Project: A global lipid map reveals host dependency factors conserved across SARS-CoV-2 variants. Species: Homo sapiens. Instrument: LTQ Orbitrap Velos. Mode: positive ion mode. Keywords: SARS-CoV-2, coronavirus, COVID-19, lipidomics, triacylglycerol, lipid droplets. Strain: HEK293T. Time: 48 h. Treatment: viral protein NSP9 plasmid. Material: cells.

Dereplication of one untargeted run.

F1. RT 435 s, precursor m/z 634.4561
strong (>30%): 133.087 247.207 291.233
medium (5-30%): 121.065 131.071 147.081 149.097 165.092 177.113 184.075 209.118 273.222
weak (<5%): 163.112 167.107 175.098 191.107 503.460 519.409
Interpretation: Nonoxynol-9, CCCCCCCCCc1ccc(OCCOCCOCCOCCOCCOCCOCCOCCOCCO)cc1 or a close isomer (C33H60O10, [M+NH4]+).
Assigned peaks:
  121.065 C8H9O+
  131.071 C6H11O3+
  133.087 C6H13O3+
  147.081 C10H11O+
  149.097 C10H13O+
  163.112 C11H15O+
  165.092 C10H13O2+
  167.107 C10H15O2+
  177.113 C8H17O4+
  209.118 C12H17O3+
  247.207 C17H27O+
  273.222 C19H29O+
  291.233 C19H31O2+
Ranked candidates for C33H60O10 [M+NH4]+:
  0.38 Nonoxynol-9, CCCCCCCCCc1ccc(OCCOCCOCCOCCOCCOCCOCCOCCOCCO)cc1
  0.06 CCC(C)CC(C)(CC)c1ccc(OCCOCCOCCOCCOCCOCCOCCOCCOCCO)cc1
  0.05 CCC(C)CCC(CC)c1ccc(OCCOCCOCCOCCOCCOCCOCCOCCOCCO)cc1
  0.04 CCCCCCC(C)(C)c1ccc(OCCOCCOCCOCCOCCOCCOCCOCCOCCO)cc1
  0.47 none of these

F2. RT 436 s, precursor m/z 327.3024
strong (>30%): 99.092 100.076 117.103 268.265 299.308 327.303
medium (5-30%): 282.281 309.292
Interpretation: Likely formula C19H38N2O2 ([M+H]+, ion C19H39N2O2+).
Assigned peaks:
  99.092 C5H11N2+
  100.076 C5H10NO+
  117.103 C5H13N2O+
  268.265 C17H34NO+ (loss of C2H5NO)
  282.281 C18H36NO+ (loss of CH3NO)
  299.308 C18H39N2O+ (loss of CO)
  309.292 C19H37N2O+ (loss of H2O)
  327.303 precursor
Ranked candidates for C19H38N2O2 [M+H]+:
  0.07 CCCCCCCCCCCCCC(=O)NCCCCNC=O (in silico)
  0.03 CCCCCCCCCCCCCC(=O)NCCCNC(C)=O (in silico)
  0.03 CCCCCCCCCCCCCC(=O)NCCCN(C)C=O (in silico)
  0.87 none of these

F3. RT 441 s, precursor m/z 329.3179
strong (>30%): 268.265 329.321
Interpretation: The ion is C19H41N2O2+.
Assigned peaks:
  268.265 C17H34NO+ (loss of C2H7NO)
  329.321 precursor
Ranked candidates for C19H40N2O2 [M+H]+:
  0.28 N,N-dimethyl-3-(tetradecanoylamino)propan-1-amine oxide, CCCCCCCCCCCCCC(=O)NCCC[N+](C)(C)[O-]
  0.72 none of these

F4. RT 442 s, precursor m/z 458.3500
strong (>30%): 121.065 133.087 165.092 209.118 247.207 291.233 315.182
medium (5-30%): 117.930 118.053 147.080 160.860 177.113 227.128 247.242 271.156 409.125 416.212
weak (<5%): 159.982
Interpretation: Likely formula C25H44O6 ([M+NH4]+, ion C25H48NO6+).
Assigned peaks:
  121.065 C8H9O+
  147.080 C10H11O+
  165.092 C10H13O2+
  209.118 C12H17O3+
  247.207 C17H27O+
  247.242 C18H31+
  271.156 C14H23O5+ (loss of C11H25NO)
  315.182 C16H27O6+ (loss of C9H21N)
Ranked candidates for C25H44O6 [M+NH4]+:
  0.43 CCCCCCC(C)(C)c1ccc(OCCOCCOCCOCCOCCO)cc1
  0.11 CCCCCCCCCc1ccc(OCCOCCOCCOCCOCCO)cc1
  0.04 CCCCCC(C)(CC)c1ccc(OCCOCCOCCOCCOCCO)cc1
  0.04 CCC(C)CCC(CC)c1ccc(OCCOCCOCCOCCOCCO)cc1
  0.38 none of these

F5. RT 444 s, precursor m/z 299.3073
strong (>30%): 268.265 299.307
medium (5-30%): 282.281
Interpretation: Likely formula C18H38N2O ([M+H]+, ion C18H39N2O+).
Assigned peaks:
  268.265 C17H34NO+ (loss of CH5N)
  282.281 C18H36NO+ (loss of NH3)
  299.307 precursor
Ranked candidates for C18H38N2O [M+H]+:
  0.39 N-[3-(methylamino)propyl]tetradecanamide, CCCCCCCCCCCCCC(=O)NCCCNC
  0.61 none of these

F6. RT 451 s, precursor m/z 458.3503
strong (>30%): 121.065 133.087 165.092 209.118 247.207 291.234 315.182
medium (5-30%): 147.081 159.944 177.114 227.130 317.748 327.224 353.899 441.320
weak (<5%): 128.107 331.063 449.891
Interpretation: Likely formula C25H44O6 ([M+NH4]+, ion C25H48NO6+).
Assigned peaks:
  121.065 C8H9O+
  147.081 C10H11O+
  165.092 C10H13O2+
  209.118 C12H17O3+
  247.207 C17H27O+
  315.182 C16H27O6+ (loss of C9H21N)
Ranked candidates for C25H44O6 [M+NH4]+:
  0.43 CCCCCCC(C)(C)c1ccc(OCCOCCOCCOCCOCCO)cc1
  0.11 CCCCCCCCCc1ccc(OCCOCCOCCOCCOCCO)cc1
  0.04 CCCCCC(C)(CC)c1ccc(OCCOCCOCCOCCOCCO)cc1
  0.04 CCC(C)CCC(CC)c1ccc(OCCOCCOCCOCCOCCO)cc1
  0.38 none of these

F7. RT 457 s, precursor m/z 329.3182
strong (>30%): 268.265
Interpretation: The ion is C19H41N2O2+.
Assigned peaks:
  268.265 C17H34NO+ (loss of C2H7NO)
Ranked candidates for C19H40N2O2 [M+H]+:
  0.37 N,N-dimethyl-3-(tetradecanoylamino)propan-1-amine oxide, CCCCCCCCCCCCCC(=O)NCCC[N+](C)(C)[O-]
  0.63 none of these

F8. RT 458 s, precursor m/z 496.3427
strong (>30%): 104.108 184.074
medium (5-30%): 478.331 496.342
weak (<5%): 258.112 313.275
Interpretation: [M+H]+ of LPC 16:0, C24H50NO7P (rule-based lipid annotation).
Assigned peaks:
  104.108 C5H14NO+
  184.074 C5H15NO4P+
  478.331 C24H49NO6P+ (loss of H2O)
  496.342 precursor

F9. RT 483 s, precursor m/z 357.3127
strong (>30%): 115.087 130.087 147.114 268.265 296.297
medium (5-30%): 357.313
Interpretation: The ion is C20H41N2O3+.
Assigned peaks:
  115.087 C5H11N2O+
  130.087 C6H12NO2+
  147.114 C6H15N2O2+
  268.265 C17H34NO+ (loss of C3H7NO2)
  296.297 C19H38NO+ (loss of CH3NO2)
  357.313 precursor

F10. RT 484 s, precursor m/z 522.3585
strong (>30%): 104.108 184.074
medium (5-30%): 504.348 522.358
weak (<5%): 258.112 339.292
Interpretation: Level 3: LPC 18:1 | C26H52NO7P | [M+H]+.
Assigned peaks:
  104.108 C5H14NO+
  184.074 C5H15NO4P+
  504.348 C26H51NO6P+ (loss of H2O)
  522.358 precursor

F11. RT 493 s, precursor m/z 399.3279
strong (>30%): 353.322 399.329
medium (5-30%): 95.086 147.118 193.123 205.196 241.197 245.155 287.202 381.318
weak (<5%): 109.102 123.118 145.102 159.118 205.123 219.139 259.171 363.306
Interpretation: Tentative composition C27H43O2+.
Assigned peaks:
  95.086 C7H11+
  109.102 C8H13+
  123.118 C9H15+
  145.102 C11H13+
  147.118 C11H15+
  159.118 C12H15+
  193.123 C12H17O2+
  205.123 C13H17O2+ (loss of C14H26)
  205.196 C15H25+ (loss of C12H18O2)
  219.139 C14H19O2+ (loss of C13H24)
  241.197 C18H25+ (loss of C9H18O2)
  245.155 C16H21O2+ (loss of C11H22)
  259.171 C17H23O2+ (loss of C10H20)
  287.202 C19H27O2+ (loss of C8H16)
  353.322 C26H41+ (loss of CH2O2)
  363.306 C27H39+ (loss of 2 H2O)
  381.318 C27H41O+ (loss of H2O)
  399.329 precursor

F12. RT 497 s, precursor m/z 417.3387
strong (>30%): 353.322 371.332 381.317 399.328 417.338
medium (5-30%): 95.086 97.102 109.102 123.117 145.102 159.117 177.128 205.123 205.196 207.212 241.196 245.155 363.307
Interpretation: The ion is C27H45O3+.
Assigned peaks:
  95.086 C7H11+
  97.102 C7H13+
  109.102 C8H13+
  123.117 C9H15+
  145.102 C11H13+
  159.117 C12H15+
  177.128 C12H17O+
  205.123 C13H17O2+
  205.196 C15H25+
  207.212 C15H27+
  241.196 C18H25+ (loss of C9H20O3)
  245.155 C16H21O2+ (loss of C11H24O)
  353.322 C26H41+ (loss of CH2O2 + H2O)
  363.307 C27H39+ (loss of 3 H2O)
  371.332 C26H43O+ (loss of CH2O2)
  381.317 C27H41O+ (loss of 2 H2O)
  399.328 C27H43O2+ (loss of H2O)
  417.338 precursor

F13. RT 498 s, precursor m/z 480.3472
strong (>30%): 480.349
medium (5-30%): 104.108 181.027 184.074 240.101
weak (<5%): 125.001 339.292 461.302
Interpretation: Likely formula C24H50NO6P ([M+H]+, ion C24H51NO6P+).
Assigned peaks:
  104.108 C5H14NO+
  125.001 C2H6O4P+
  181.027 C5H10O5P+
  184.074 C5H15NO4P+
  240.101 C8H19NO5P+
  339.292 C21H39O3+ (loss of C3H12NO3P)
  480.349 precursor

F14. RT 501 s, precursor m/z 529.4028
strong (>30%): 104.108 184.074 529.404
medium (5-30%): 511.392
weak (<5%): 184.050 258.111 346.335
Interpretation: Precursor ion composition C32H53N2O4+; no structure assigned.
Assigned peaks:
  104.108 C5H14NO+
  184.074 C9H12O4+•
  511.392 C32H51N2O3+ (loss of H2O)
  529.404 precursor

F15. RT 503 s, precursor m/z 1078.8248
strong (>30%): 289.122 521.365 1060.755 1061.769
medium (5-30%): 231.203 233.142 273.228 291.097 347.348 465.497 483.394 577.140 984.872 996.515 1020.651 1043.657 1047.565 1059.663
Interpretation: No confident match or formula.

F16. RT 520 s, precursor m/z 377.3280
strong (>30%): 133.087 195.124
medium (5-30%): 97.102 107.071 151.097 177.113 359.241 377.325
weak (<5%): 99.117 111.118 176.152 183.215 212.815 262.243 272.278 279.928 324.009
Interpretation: Likely formula C21H44O5 ([M+H]+, ion C21H45O5+). Likely class: Organooxygen compounds.
Assigned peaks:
  97.102 C7H13+
  107.071 C4H11O3+
  111.118 C8H15+
  151.097 C6H15O4+
  195.124 C8H19O5+ (loss of C13H26)
  377.325 precursor
Ranked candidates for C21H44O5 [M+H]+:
  0.30 2-[2-[2-(2-tridecoxyethoxy)ethoxy]ethoxy]ethanol, CCCCCCCCCCCCCOCCOCCOCCOCCO
  0.06 2-[2-[2-[2-(11-methyldodecoxy)ethoxy]ethoxy]ethoxy]ethanol, CC(C)CCCCCCCCCCOCCOCCOCCOCCO
  0.64 none of these

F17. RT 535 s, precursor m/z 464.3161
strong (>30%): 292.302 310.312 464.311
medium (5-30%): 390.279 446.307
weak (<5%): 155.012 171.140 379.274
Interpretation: Lipid LPE O-18:2 (C23H46NO6P, [M+H]+); chains and positions are not fixed.
Assigned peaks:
  292.302 C20H38N+ (loss of C3H9O6P)
  310.312 C20H40NO+ (loss of C3H7O5P)
  390.279 C20H41NO4P+ (loss of C3H6O2)
  446.307 C23H45NO5P+ (loss of H2O)

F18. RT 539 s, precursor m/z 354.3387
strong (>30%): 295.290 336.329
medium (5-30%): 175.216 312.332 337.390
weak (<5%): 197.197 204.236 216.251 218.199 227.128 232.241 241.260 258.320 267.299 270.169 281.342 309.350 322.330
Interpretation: The ion is C22H44NO2+.
Assigned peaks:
  336.329 C22H42NO+ (loss of H2O)

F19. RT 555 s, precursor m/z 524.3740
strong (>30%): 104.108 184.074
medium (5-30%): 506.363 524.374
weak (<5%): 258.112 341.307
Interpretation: Level 3: LPC 18:0 | C26H54NO7P | [M+H]+.
Assigned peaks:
  104.108 C5H14NO+
  184.074 C5H15NO4P+
  506.363 C26H53NO6P+ (loss of H2O)
  524.374 precursor

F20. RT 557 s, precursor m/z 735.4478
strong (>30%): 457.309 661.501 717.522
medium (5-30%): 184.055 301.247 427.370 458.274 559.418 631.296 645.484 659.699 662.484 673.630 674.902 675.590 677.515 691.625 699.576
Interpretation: No confident match or formula.

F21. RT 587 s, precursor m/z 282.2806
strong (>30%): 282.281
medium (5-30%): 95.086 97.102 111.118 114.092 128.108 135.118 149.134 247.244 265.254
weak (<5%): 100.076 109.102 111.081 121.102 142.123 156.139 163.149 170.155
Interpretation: Lipid FA 18:1 amide (C18H35NO, [M+H]+), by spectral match.
Assigned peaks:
  95.086 C7H11+ (loss of C11H25NO)
  97.102 C7H13+ (loss of C11H23NO)
  100.076 C5H10NO+ (loss of C13H26)
  109.102 C8H13+ (loss of C10H23NO)
  111.081 C7H11O+ (loss of C11H25N)
  111.118 C8H15+ (loss of C10H21NO)
  114.092 C6H12NO+ (loss of C12H24)
  121.102 C9H13+ (loss of C9H23NO)
  128.108 C7H14NO+ (loss of C11H22)
  135.118 C10H15+ (loss of C8H21NO)
  142.123 C8H16NO+ (loss of C10H20)
  149.134 C11H17+ (loss of C7H19NO)
  156.139 C9H18NO+ (loss of C9H18)
  170.155 C10H20NO+ (loss of C8H16)
  247.244 C18H31+ (loss of H2O + NH3)
  265.254 C18H33O+ (loss of NH3)
  282.281 precursor

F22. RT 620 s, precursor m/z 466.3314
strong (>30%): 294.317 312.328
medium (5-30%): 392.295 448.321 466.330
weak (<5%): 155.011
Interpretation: Likely formula C23H48NO6P ([M+H]+, ion C23H49NO6P+). Likely class: Glycerophospholipids.
Assigned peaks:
  294.317 C20H40N+ (loss of C3H9O6P)
  312.328 C20H42NO+ (loss of C3H7O5P)
  392.295 C20H43NO4P+ (loss of C3H6O2)
  448.321 C23H47NO5P+ (loss of H2O)
  466.330 precursor

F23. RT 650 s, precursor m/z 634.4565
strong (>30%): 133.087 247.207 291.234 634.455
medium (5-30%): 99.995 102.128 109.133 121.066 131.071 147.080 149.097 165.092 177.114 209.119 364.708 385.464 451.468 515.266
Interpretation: Nonoxynol-9, CCCCCCCCCc1ccc(OCCOCCOCCOCCOCCOCCOCCOCCOCCO)cc1 or a close isomer (C33H60O10, [M+NH4]+). Likely class: Phenol ethers.
Assigned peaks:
  121.066 C8H9O+
  131.071 C6H11O3+
  133.087 C6H13O3+
  147.080 C10H11O+
  149.097 C10H13O+
  165.092 C10H13O2+
  177.114 C8H17O4+
  209.119 C12H17O3+
  247.207 C17H27O+
  291.234 C19H31O2+
  634.455 precursor
Ranked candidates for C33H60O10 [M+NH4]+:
  0.32 Nonoxynol-9, CCCCCCCCCc1ccc(OCCOCCOCCOCCOCCOCCOCCOCCOCCO)cc1
  0.06 CCC(C)CC(C)(CC)c1ccc(OCCOCCOCCOCCOCCOCCOCCOCCOCCO)cc1
  0.05 CCC(C)CCC(CC)c1ccc(OCCOCCOCCOCCOCCOCCOCCOCCOCCO)cc1
  0.04 CCCCCCC(C)(C)c1ccc(OCCOCCOCCOCCOCCOCCOCCOCCOCCO)cc1
  0.53 none of these

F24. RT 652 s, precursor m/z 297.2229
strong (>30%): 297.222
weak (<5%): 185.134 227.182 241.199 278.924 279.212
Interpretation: The ion is C21H29O+.
Assigned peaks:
  185.134 C14H17+ (loss of C7H12O)
  227.182 C17H23+ (loss of C4H6O)
  279.212 C21H27+ (loss of H2O)
  297.222 precursor

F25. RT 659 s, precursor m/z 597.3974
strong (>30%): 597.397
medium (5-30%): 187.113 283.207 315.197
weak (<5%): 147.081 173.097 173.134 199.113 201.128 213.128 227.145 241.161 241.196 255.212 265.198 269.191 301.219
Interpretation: The ion is C40H53O4+.
Assigned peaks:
  187.113 C13H15O+
  199.113 C14H15O+
  201.128 C14H17O+
  213.128 C15H17O+
  241.161 C17H21O+
  269.191 C19H25O+
  283.207 C20H27O+
  301.219 C20H29O2+
  315.197 C20H27O3+
  597.397 precursor

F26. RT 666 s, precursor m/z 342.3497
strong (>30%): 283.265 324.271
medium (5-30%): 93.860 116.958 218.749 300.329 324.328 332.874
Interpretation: Not annotated.

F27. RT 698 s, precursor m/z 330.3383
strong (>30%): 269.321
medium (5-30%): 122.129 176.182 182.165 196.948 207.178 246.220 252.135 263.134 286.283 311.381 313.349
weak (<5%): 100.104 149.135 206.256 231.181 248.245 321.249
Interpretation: The ion is C20H44NO2+.
Assigned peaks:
  269.321 C19H41+ (loss of CH3NO2)
Ranked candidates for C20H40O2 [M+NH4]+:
  0.10 eicosanoate, CCCCCCCCCCCCCCCCCCCC(=O)O
  0.06 ethyl stearate, CCCCCCCCCCCCCCCCCC(=O)OCC
  0.03 Decyl decanoate, CCCCCCCCCCOC(=O)CCCCCCCCC
  0.81 none of these

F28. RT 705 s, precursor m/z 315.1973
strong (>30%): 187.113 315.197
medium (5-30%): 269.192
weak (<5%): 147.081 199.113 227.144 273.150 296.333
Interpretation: 1,4a-dimethyl-9-oxo-7-propan-2-yl-3,4,10,10a-tetrahydro-2H-phenanthrene-1-carboxylic acid, C20H26O3, [M+H]+, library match (level 2). SMILES CC(C)c1ccc2c(c1)C(=O)CC1C(C)(C(=O)O)CCCC21C Regioisomers cannot be ruled out by MS2.
Assigned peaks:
  147.081 C10H11O+ (loss of C10H16O2)
  187.113 C13H15O+ (loss of C7H12O2)
  199.113 C14H15O+ (loss of C6H12O2)
  227.144 C16H19O+ (loss of C4H8O2)
  269.192 C19H25O+ (loss of CH2O2)
  273.150 C17H21O3+ (loss of C3H6)
  315.197 precursor

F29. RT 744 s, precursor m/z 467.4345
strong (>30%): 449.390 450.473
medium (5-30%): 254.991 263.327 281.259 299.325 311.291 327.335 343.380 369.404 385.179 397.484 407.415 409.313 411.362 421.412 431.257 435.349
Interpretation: Not annotated.
